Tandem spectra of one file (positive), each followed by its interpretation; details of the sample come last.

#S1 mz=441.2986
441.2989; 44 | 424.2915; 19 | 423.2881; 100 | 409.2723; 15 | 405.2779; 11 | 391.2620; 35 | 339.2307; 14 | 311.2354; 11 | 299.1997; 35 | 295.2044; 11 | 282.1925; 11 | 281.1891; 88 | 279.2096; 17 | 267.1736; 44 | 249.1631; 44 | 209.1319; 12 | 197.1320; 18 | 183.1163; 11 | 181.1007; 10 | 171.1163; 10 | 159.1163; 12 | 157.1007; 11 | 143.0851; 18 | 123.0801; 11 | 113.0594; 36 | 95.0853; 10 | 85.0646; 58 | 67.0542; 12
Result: The ion is C28H41O4+. (p = 0.94). RT = 398 s.
Peak formulas, by exact mass: 67.0542 = C5H7+; 85.0646 = C5H9O+; 95.0853 = C7H11+; 113.0594 = C6H9O2+; 123.0801 = C8H11O+; 143.0851 = C11H11+; 157.1007 = C12H13+; 159.1163 = C12H15+; 171.1163 = C13H15+; 181.1007 = C14H13+; 183.1163 = C14H15+; 197.1320 = C15H17+; 209.1319 = C16H17+; 249.1631 = C19H21+ (loss of C9H20O4); 267.1736 = C19H23O+ (loss of C9H18O3); 279.2096 = C21H27+ (loss of C7H14O4); 281.1891 = C20H25O+ (loss of C8H16O3); 295.2044 = C21H27O+ (loss of C7H14O3); 299.1997 = C20H27O2+ (loss of C8H14O2); 311.2354 = C22H31O+ (loss of C6H10O3); 339.2307 = C23H31O2+ (loss of C5H10O2); 391.2620 = C27H35O2+ (loss of CH6O2); 405.2779 = C28H37O2+ (loss of 2 H2O); 409.2723 = C27H37O3+ (loss of CH4O); 423.2881 = C28H39O3+ (loss of H2O); 441.2989 = precursor

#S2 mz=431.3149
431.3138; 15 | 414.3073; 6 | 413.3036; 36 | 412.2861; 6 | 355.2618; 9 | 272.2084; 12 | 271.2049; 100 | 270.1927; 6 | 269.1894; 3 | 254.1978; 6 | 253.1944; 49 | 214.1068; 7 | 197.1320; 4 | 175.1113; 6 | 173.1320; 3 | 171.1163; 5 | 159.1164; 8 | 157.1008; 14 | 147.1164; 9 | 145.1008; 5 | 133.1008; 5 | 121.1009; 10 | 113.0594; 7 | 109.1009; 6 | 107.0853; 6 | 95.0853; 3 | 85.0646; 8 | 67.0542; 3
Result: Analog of diosgenin (CC1CCC2(OC1)OC1CC3C4CC=C5CC(O)CCC5(C)C4CCC3(C)C1C2C); mass difference +15.9949, +O. So [M+H]+ of C27H42O4. The scaffold is a hypothesis. RT = 398 s.
Peak formulas, by exact mass: 95.0853 = C7H11+; 107.0853 = C8H11+; 109.1009 = C8H13+; 121.1009 = C9H13+; 133.1008 = C10H13+; 145.1008 = C11H13+; 147.1164 = C11H15+; 157.1008 = C12H13+; 159.1164 = C12H15+; 171.1163 = C13H15+; 173.1320 = C13H17+; 175.1113 = C12H15O+; 197.1320 = C15H17+; 253.1944 = C19H25+ (loss of C8H18O4); 269.1894 = C19H25O+ (loss of C8H18O3); 271.2049 = C19H27O+ (loss of C8H16O3); 431.3138 = precursor

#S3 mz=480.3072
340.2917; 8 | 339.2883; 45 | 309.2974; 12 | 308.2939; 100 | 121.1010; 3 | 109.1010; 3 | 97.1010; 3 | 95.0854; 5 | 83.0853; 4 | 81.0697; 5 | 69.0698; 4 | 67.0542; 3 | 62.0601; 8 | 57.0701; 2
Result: LPE 18:1, C23H46NO7P, [M+H]+; lysophosphatidylethanolamine by its class-specific fragments. RT = 399 s.
Peak formulas, by exact mass: 62.0601 = C2H8NO+; 69.0698 = C5H9+; 81.0697 = C6H9+; 83.0853 = C6H11+; 95.0854 = C7H11+; 308.2939 = C20H38NO+ (loss of C3H9O6P); 339.2883 = C21H39O3+ (loss of C2H8NO4P)

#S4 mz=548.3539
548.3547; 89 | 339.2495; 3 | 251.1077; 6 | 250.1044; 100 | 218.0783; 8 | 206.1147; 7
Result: Not annotated. RT = 399 s

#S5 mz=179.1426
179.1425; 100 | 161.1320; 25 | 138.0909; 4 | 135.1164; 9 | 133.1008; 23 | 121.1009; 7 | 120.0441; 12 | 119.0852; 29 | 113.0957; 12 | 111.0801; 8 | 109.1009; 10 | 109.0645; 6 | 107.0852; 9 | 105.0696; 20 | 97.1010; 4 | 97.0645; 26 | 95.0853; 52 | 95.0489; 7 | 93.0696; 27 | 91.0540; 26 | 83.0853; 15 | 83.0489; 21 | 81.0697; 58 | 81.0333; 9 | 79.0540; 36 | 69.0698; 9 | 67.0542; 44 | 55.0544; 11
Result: The ion is C12H19O+. (p = 1.00). RT = 401 s.
Peak formulas, by exact mass: 55.0544 = C4H7+ (loss of C8H12O); 67.0542 = C5H7+ (loss of C7H12O); 69.0698 = C5H9+ (loss of C7H10O); 79.0540 = C6H7+ (loss of C6H12O); 81.0333 = C5H5O+ (loss of C7H14); 81.0697 = C6H9+ (loss of C6H10O); 83.0489 = C5H7O+ (loss of C7H12); 83.0853 = C6H11+ (loss of C6H8O); 91.0540 = C7H7+ (loss of C5H12O); 93.0696 = C7H9+ (loss of C5H10O); 95.0489 = C6H7O+ (loss of C6H12); 95.0853 = C7H11+ (loss of C5H8O); 97.0645 = C6H9O+ (loss of C6H10); 97.1010 = C7H13+ (loss of C5H6O); 105.0696 = C8H9+ (loss of C4H10O); 107.0852 = C8H11+ (loss of C4H8O); 109.0645 = C7H9O+ (loss of C5H10); 109.1009 = C8H13+ (loss of C4H6O); 111.0801 = C7H11O+ (loss of C5H8); 113.0957 = C7H13O+ (loss of C5H6); 119.0852 = C9H11+ (loss of C3H8O); 121.1009 = C9H13+ (loss of C3H6O); 133.1008 = C10H13+ (loss of C2H6O); 135.1164 = C10H15+ (loss of C2H4O); 161.1320 = C12H17+ (loss of H2O); 179.1425 = precursor

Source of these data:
Species: Alternaria
Instrument: Q Exactive
Time: 3 weeks
Extract: ethyl acetate
Material: fungal culture extract
Method: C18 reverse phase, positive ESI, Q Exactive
Title: Chemical and Genetic Fungal Diversity
Accession: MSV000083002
